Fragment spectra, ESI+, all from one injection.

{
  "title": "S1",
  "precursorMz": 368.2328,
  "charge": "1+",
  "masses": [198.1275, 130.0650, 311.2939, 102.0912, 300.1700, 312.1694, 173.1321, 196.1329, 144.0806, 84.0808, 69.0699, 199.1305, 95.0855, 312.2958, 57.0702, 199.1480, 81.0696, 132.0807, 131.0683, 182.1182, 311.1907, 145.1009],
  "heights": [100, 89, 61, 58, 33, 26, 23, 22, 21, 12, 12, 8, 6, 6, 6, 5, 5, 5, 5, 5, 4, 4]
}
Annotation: Likely formula C22H29N3O2 ([M+H]+, ion C22H30N3O2+). Observed at 513 s.
Annotated peaks: 57.0702: C4H9+ | 69.0699: C5H9+ | 81.0696: C6H9+ | 84.0808: C5H10N+ | 95.0855: C7H11+ | 102.0912: C5H12NO+ | 130.0650: C9H8N+ | 132.0807: C9H10N+ | 144.0806: C10H10N+ | 173.1321: C13H17+ | 182.1182: C10H16NO2+ | 196.1329: C11H18NO2+ | 198.1275: C14H16N+ | 199.1480: C15H19+ | 300.1700: C17H22N3O2+ (C5H8 lost) | 312.1694: C18H22N3O2+ (C4H8 lost)

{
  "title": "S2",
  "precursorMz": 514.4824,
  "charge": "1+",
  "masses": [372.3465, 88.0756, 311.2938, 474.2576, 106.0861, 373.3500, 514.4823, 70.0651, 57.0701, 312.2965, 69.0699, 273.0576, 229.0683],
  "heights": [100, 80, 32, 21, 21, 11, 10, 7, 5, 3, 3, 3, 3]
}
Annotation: Precursor ion composition C31H64NO4+; no structure assigned. Observed at 530 s.
Annotated peaks: 57.0701: C4H9+ | 311.2938: C20H39O2+ | 372.3465: C22H46NO3+ | 514.4823: C31H64NO4+ precursor

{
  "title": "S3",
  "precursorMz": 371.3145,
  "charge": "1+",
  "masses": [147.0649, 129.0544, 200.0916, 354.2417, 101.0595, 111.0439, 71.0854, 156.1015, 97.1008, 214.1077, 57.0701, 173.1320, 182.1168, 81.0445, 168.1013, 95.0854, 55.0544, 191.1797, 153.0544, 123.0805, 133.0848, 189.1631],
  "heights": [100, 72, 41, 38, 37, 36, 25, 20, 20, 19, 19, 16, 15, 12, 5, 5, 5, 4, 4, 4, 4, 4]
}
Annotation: The ion is C22H43O4+. Observed at 668 s.
Annotated peaks: 55.0544: C4H7+ | 57.0701: C4H9+ | 71.0854: C5H11+ | 95.0854: C7H11+ | 97.1008: C7H13+ | 101.0595: C5H9O2+ | 111.0439: C6H7O2+ | 129.0544: C6H9O3+ | 147.0649: C6H11O4+ | 173.1320: C13H17+ | 191.1797: C14H23+

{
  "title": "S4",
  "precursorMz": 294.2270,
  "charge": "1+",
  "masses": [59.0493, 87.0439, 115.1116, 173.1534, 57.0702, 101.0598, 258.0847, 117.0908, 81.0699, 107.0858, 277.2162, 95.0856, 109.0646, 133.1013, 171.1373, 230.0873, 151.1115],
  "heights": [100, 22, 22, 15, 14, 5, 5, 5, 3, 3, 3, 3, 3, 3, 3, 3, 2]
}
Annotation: The ion is C14H32NO5+. Observed at 700 s.
Annotated peaks: 57.0702: C4H9+ | 59.0493: C3H7O+ | 87.0439: C4H7O2+ | 101.0598: C5H9O2+ | 115.1116: C7H15O+ | 117.0908: C6H13O2+ | 173.1534: C10H21O2+

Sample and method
Sample origin: Alternaria
Acquired on: Q Exactive
Preparation in this study: 3 weeks solid Cheerios culture, ethyl acetate extraction, resuspended in 9:1 methanol-water with sulfadimethoxine; Vanquish C18 (Kinetex) reverse phase, Q Exactive Plus, positive ESI.
Extract: ethyl acetate
Method: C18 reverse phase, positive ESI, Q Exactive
Time: 3 weeks
Material: fungal culture extract
Study: Chemical and Genetic Fungal Diversity
Keywords: LCMS, ALTERNARIA
